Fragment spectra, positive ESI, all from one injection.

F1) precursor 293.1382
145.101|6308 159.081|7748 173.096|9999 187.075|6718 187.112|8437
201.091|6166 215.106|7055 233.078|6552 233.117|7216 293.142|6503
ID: No confident match or formula. Elutes at 4.7 min.

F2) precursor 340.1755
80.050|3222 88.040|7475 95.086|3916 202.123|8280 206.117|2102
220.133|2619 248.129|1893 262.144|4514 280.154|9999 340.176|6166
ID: Ion C17H26NO6+, likely [M+H]+ of C17H25NO6; structure open. (p = 0.91). Elutes at 3.4 min.
Peaks:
340.176 precursor
280.154 C15H22NO4+
262.144 C15H20NO3+
248.129 C14H18NO3+
220.133 C13H18NO2+
206.117 C12H16NO2+
202.123 C13H16NO+
95.086 C7H11+
88.040 C3H6NO2+
80.050 C5H6N+

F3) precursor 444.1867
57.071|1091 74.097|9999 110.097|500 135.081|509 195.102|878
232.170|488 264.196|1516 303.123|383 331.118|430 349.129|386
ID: No confident match or formula. Elutes at 5.2 min.

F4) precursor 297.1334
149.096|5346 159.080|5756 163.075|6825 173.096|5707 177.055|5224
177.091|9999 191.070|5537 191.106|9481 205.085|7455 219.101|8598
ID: Ion C15H21O6+, likely [M+H]+ of C15H20O6; structure open. (p = 0.94). Elutes at 5.2 min.
Peaks:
191.106 C12H15O2+
191.070 C11H11O3+
177.091 C11H13O2+
177.055 C10H9O3+
173.096 C12H13O+
163.075 C10H11O2+
159.080 C11H11O+
149.096 C10H13O+

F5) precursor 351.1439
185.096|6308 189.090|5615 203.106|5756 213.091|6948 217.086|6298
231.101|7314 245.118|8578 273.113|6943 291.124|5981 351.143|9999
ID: Ion C18H23O7+, likely [M+H]+ of C18H22O7; structure open. (p = 0.87). Elutes at 5.3 min.
Peaks:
351.143 precursor
273.113 C16H17O4+
245.118 C15H17O3+
231.101 C14H15O3+
217.086 C13H13O3+
213.091 C14H13O2+
203.106 C13H15O2+
185.096 C13H13O+

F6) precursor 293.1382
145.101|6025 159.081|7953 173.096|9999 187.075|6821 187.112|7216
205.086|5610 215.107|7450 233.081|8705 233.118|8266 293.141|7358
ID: No annotation. Elutes at 4.8 min.

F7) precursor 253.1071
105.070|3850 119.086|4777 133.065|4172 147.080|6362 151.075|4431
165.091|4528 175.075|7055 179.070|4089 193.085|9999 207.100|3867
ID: The ion is C13H17O5+. (p = 1.00). Elutes at 4.4 min.
Peaks:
193.085 C11H13O3+
179.070 C10H11O3+
175.075 C11H11O2+
165.091 C10H13O2+
151.075 C9H11O2+
147.080 C10H11O+
133.065 C9H9O+
119.086 C9H11+
105.070 C8H9+

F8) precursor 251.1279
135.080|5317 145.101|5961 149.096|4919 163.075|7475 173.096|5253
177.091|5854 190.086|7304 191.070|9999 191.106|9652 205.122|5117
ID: Ion C14H19O4+, likely [M+H]+ of C14H18O4; structure open. (p = 0.83). Elutes at 5.3 min.
Peaks:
205.122 C13H17O2+
191.106 C12H15O2+
191.070 C11H11O3+
177.091 C11H13O2+
173.096 C12H13O+
163.075 C10H11O2+
149.096 C10H13O+
145.101 C11H13+
135.080 C9H11O+

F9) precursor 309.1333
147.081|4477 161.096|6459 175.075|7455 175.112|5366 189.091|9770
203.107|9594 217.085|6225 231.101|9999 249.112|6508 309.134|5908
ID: Ion C16H21O6+, likely [M+H]+ of C16H20O6; structure open. (p = 0.85). Elutes at 5.3 min.
Peaks:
309.134 precursor
249.112 C14H17O4+
231.101 C14H15O3+
203.107 C13H15O2+
189.091 C12H13O2+
175.112 C12H15O+
175.075 C11H11O2+
161.096 C11H13O+
147.081 C10H11O+

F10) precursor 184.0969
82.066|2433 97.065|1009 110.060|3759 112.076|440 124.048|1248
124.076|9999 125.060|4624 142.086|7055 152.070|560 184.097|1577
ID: The ion is C9H14NO3+. (p = 0.99). Elutes at 3.8 min.
Peaks:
184.097 precursor
152.070 C8H10NO2+
142.086 C7H12NO2+
125.060 C7H9O2+
124.076 C7H10NO+
112.076 C6H10NO+
110.060 C6H8NO+
97.065 C6H9O+
82.066 C5H8N+

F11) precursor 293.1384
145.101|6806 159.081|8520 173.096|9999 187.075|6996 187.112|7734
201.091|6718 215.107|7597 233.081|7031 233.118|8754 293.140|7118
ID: The ion is C16H21O5+. (p = 1.00). Elutes at 5.0 min.
Peaks:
293.140 precursor
233.118 C14H17O3+
233.081 C13H13O4+
215.107 C14H15O2+
201.091 C13H13O2+
187.112 C13H15O+
187.075 C12H11O2+
173.096 C12H13O+
159.081 C11H11O+
145.101 C11H13+

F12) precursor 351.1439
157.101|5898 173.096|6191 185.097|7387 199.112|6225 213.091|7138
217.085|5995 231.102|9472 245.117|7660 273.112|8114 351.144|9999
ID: Ion C18H23O7+, likely [M+H]+ of C18H22O7; structure open. (p = 0.87). Elutes at 5.2 min.
Peaks:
351.144 precursor
273.112 C16H17O4+
245.117 C15H17O3+
231.102 C14H15O3+
217.085 C13H13O3+
213.091 C14H13O2+
199.112 C14H15O+
185.097 C13H13O+
173.096 C12H13O+
157.101 C12H13+

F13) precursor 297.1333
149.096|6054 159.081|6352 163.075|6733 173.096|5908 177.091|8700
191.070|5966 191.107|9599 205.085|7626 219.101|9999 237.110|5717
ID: Ion C15H21O6+, likely [M+H]+ of C15H20O6; structure open. (p = 0.94). Elutes at 4.9 min.
Peaks:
219.101 C13H15O3+
205.085 C12H13O3+
191.107 C12H15O2+
191.070 C11H11O3+
177.091 C11H13O2+
173.096 C12H13O+
163.075 C10H11O2+
159.081 C11H11O+
149.096 C10H13O+

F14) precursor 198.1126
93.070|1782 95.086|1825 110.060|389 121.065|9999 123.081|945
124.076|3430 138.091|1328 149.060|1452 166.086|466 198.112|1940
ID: The ion is C10H16NO3+. (p = 0.99). Elutes at 4.0 min.
Peaks:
198.112 precursor
166.086 C9H12NO2+
149.060 C9H9O2+
138.091 C8H12NO+
124.076 C7H10NO+
123.081 C8H11O+
121.065 C8H9O+
95.086 C7H11+
93.070 C7H9+

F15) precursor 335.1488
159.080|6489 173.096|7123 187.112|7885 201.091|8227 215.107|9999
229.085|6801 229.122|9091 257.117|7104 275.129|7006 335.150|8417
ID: The ion is C18H23O6+. (p = 1.00). Elutes at 5.1 min.
Peaks:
335.150 precursor
275.129 C16H19O4+
257.117 C16H17O3+
215.107 C14H15O2+
201.091 C13H13O2+
187.112 C13H15O+
173.096 C12H13O+
159.080 C11H11O+

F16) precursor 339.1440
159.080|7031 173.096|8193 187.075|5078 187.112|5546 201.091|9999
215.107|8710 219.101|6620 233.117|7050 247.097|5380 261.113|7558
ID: Ion C17H23O7+, likely [M+H]+ of C17H22O7; structure open. (p = 0.94). Elutes at 5.0 min.
Peaks:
261.113 C15H17O4+
247.097 C14H15O4+
233.117 C14H17O3+
215.107 C14H15O2+
201.091 C13H13O2+
187.112 C13H15O+
187.075 C12H11O2+
173.096 C12H13O+
159.080 C11H11O+

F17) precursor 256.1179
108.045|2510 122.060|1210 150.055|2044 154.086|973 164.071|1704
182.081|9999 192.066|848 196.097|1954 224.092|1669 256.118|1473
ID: The ion is C12H18NO5+. (p = 1.00). Elutes at 3.8 min.
Peaks:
256.118 precursor
224.092 C11H14NO4+
196.097 C10H14NO3+
192.066 C10H10NO3+
182.081 C9H12NO3+
164.071 C9H10NO2+
154.086 C8H12NO2+
150.055 C8H8NO2+
122.060 C7H8NO+
108.045 C6H6NO+

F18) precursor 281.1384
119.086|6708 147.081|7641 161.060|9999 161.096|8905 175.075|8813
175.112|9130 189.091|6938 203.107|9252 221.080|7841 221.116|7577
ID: Ion C15H21O5+, likely [M+H]+ of C15H20O5; structure open. (p = 0.85). Elutes at 5.3 min.
Peaks:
203.107 C13H15O2+
189.091 C12H13O2+
175.112 C12H15O+
175.075 C11H11O2+
161.096 C11H13O+
161.060 C10H9O2+
147.081 C10H11O+
119.086 C9H11+

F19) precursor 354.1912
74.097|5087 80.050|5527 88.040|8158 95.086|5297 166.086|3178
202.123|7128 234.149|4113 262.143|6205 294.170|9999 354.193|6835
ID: Ion C18H28NO6+, likely [M+H]+ of C18H27NO6; structure open. (p = 0.94). Elutes at 4.4 min.
Peaks:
354.193 precursor
294.170 C16H24NO4+
262.143 C15H20NO3+
234.149 C14H20NO2+
202.123 C13H16NO+
166.086 C9H12NO2+
95.086 C7H11+
88.040 C3H6NO2+
80.050 C5H6N+
74.097 C4H12N+
Chance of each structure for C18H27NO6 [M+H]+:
COC(=O)CC1C(C(C)=CC=CC(C)C(=O)OC)CNC1C(=O)OC (in silico), p=14%
not listed, p=86%

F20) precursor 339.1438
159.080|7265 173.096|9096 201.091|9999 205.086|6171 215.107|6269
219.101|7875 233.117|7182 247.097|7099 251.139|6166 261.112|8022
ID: Ion C17H23O7+, likely [M+H]+ of C17H22O7; structure open. (p = 0.94). Elutes at 5.3 min.
Peaks:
261.112 C15H17O4+
247.097 C14H15O4+
233.117 C14H17O3+
215.107 C14H15O2+
205.086 C12H13O3+
201.091 C13H13O2+
173.096 C12H13O+
159.080 C11H11O+

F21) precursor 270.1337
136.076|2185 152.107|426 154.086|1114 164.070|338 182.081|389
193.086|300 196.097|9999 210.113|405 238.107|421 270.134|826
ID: The ion is C13H20NO5+. (p = 1.00). Elutes at 4.4 min.
Peaks:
270.134 precursor
238.107 C12H16NO4+
210.113 C11H16NO3+
196.097 C10H14NO3+
154.086 C8H12NO2+
152.107 C9H14NO+
136.076 C8H10NO+

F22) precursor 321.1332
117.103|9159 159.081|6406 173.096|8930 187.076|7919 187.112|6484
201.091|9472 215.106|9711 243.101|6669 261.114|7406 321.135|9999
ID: The ion is C17H21O6+. (p = 1.00). Elutes at 4.9 min.
Peaks:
321.135 precursor
243.101 C15H15O3+
215.106 C14H15O2+
201.091 C13H13O2+
187.112 C13H15O+
187.076 C12H11O2+
173.096 C12H13O+
159.081 C11H11O+

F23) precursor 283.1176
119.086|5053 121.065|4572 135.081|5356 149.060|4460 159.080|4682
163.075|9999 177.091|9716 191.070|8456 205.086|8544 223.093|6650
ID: Ion C14H19O6+, likely [M+H]+ of C14H18O6; structure open. (p = 0.95). Elutes at 4.6 min.
Peaks:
205.086 C12H13O3+
191.070 C11H11O3+
177.091 C11H13O2+
163.075 C10H11O2+
159.080 C11H11O+
149.060 C9H9O2+
135.081 C9H11O+
121.065 C8H9O+
119.086 C9H11+
Chance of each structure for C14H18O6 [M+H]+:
CC1CCC2C(=O)C(=O)OC3OC4(C)CCC1C32OO4, p=37%
CC1C(=O)OC2OC3(C)CCC4CC(=O)CC1C42OO3, p=5%
not listed, p=58%

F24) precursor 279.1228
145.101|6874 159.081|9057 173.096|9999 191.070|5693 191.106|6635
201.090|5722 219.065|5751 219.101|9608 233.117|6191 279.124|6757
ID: The ion is C15H19O5+. (p = 1.00). Elutes at 4.5 min.
Peaks:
279.124 precursor
233.117 C14H17O3+
219.065 C12H11O4+
191.106 C12H15O2+
173.096 C12H13O+
159.081 C11H11O+
145.101 C11H13+

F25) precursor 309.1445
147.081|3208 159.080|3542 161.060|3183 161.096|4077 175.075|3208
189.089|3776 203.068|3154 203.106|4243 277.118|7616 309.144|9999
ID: The ion is C15H21N2O5+. Another ion of the same compound would help confirm this. (p = 0.93). Elutes at 3.4 min.
Peaks:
309.144 precursor
277.118 C14H17N2O4+
203.106 C13H15O2+
175.075 C11H11O2+
161.096 C11H13O+
161.060 C10H9O2+
159.080 C11H11O+
147.081 C10H11O+

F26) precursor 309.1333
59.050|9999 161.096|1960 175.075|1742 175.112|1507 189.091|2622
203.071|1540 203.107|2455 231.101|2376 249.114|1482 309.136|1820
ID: Ion C16H21O6+, likely [M+H]+ of C16H20O6; structure open. (p = 0.91). Elutes at 4.6 min.
Peaks:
309.136 precursor
231.101 C14H15O3+
203.107 C13H15O2+
203.071 C12H11O3+
189.091 C12H13O2+
175.112 C12H15O+
175.075 C11H11O2+
161.096 C11H13O+
59.050 C3H7O+

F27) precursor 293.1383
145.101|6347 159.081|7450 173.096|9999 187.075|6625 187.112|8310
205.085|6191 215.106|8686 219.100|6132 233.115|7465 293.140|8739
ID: The ion is C16H21O5+. (p = 1.00). Elutes at 5.1 min.
Peaks:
293.140 precursor
215.106 C14H15O2+
205.085 C12H13O3+
187.112 C13H15O+
187.075 C12H11O2+
173.096 C12H13O+
159.081 C11H11O+
145.101 C11H13+

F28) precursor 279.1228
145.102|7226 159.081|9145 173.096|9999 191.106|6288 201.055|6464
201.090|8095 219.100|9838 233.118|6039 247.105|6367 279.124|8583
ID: The ion is C15H19O5+. (p = 1.00). Elutes at 4.6 min.
Peaks:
279.124 precursor
233.118 C14H17O3+
201.090 C13H13O2+
201.055 C12H9O3+
191.106 C12H15O2+
173.096 C12H13O+
159.081 C11H11O+
145.102 C11H13+

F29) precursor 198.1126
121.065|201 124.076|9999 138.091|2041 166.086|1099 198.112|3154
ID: Ion C10H16NO3+, likely [M+H]+ of C10H15NO3; structure open. (p = 0.73). Elutes at 4.2 min.
Peaks:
198.112 precursor
166.086 C9H12NO2+
138.091 C8H12NO+
124.076 C7H10NO+

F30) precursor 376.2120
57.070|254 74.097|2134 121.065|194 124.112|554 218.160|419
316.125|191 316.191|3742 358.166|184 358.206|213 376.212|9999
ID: The ion is C21H30NO5+. (p = 0.98). Elutes at 3.4 min.
Peaks:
376.212 precursor
316.191 C19H26NO3+
124.112 C8H14N+
121.065 C8H9O+
74.097 C4H12N+
57.070 C4H9+

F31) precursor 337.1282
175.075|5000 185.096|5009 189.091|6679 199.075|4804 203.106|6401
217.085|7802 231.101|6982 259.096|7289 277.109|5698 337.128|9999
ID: The ion is C17H21O7+. (p = 0.99). Elutes at 4.6 min.
Peaks:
337.128 precursor
277.109 C15H17O5+
259.096 C15H15O4+
217.085 C13H13O3+
203.106 C13H15O2+
199.075 C13H11O2+
189.091 C12H13O2+
185.096 C13H13O+
175.075 C11H11O2+

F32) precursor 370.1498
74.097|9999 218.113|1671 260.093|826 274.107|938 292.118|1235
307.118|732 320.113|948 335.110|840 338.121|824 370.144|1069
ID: Tentative composition C17H24NO8+. (p = 0.54). Elutes at 3.6 min.
Peaks:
320.113 C16H18NO6+
307.118 C16H19O6+
292.118 C15H18NO5+
274.107 C15H16NO4+
260.093 C14H14NO4+
74.097 C4H12N+

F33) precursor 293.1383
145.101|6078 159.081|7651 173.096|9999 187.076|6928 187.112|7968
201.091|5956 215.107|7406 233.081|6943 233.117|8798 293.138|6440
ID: The ion is C16H21O5+. (p = 1.00). Elutes at 5.2 min.
Peaks:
293.138 precursor
233.117 C14H17O3+
233.081 C13H13O4+
215.107 C14H15O2+
201.091 C13H13O2+
187.112 C13H15O+
187.076 C12H11O2+
173.096 C12H13O+
159.081 C11H11O+
145.101 C11H13+

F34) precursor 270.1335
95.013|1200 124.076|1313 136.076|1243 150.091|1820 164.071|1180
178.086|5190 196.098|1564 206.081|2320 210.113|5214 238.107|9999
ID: The ion is C13H20NO5+. (p = 1.00). Elutes at 4.2 min.
Peaks:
238.107 C12H16NO4+
210.113 C11H16NO3+
206.081 C11H12NO3+
196.098 C10H14NO3+
178.086 C10H12NO2+
164.071 C9H10NO2+
150.091 C9H12NO+
136.076 C8H10NO+
124.076 C7H10NO+
95.013 C5H3O2+

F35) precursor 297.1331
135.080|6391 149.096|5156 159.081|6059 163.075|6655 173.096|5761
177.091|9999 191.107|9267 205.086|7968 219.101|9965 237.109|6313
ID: Ion C15H21O6+, likely [M+H]+ of C15H20O6; structure open. (p = 0.94). Elutes at 5.3 min.
Peaks:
219.101 C13H15O3+
205.086 C12H13O3+
191.107 C12H15O2+
177.091 C11H13O2+
173.096 C12H13O+
163.075 C10H11O2+
159.081 C11H11O+
149.096 C10H13O+
135.080 C9H11O+

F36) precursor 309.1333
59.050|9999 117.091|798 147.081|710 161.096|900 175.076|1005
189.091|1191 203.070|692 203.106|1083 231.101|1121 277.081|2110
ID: Ion C16H21O6+, likely [M+H]+ of C16H20O6; structure open. (p = 0.90). Elutes at 4.7 min.
Peaks:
203.106 C13H15O2+
203.070 C12H11O3+
189.091 C12H13O2+
175.076 C11H11O2+
161.096 C11H13O+
147.081 C10H11O+
117.091 C6H13O2+
59.050 C3H7O+

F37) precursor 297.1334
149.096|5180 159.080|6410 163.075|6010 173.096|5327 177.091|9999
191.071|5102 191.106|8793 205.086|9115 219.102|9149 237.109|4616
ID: Ion C15H21O6+, likely [M+H]+ of C15H20O6; structure open. (p = 0.95). Elutes at 5.4 min.
Peaks:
219.102 C13H15O3+
205.086 C12H13O3+
191.106 C12H15O2+
191.071 C11H11O3+
177.091 C11H13O2+
173.096 C12H13O+
163.075 C10H11O2+
159.080 C11H11O+
149.096 C10H13O+

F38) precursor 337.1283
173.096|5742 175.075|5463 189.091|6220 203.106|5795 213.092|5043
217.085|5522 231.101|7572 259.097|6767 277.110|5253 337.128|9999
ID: The ion is C17H21O7+. (p = 0.99). Elutes at 4.4 min.
Peaks:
337.128 precursor
259.097 C15H15O4+
231.101 C14H15O3+
213.092 C14H13O2+
203.106 C13H15O2+
189.091 C12H13O2+
175.075 C11H11O2+
173.096 C12H13O+

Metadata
Source given for the study: environmental samples
MS platform: Q Exactive HF
Preparation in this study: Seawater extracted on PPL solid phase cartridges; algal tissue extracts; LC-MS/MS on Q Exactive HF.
Setting: kelp forest site 1
Material: seawater dissolved organic matter
Extract: PPL solid phase extraction
Water position: Mid_water
Project: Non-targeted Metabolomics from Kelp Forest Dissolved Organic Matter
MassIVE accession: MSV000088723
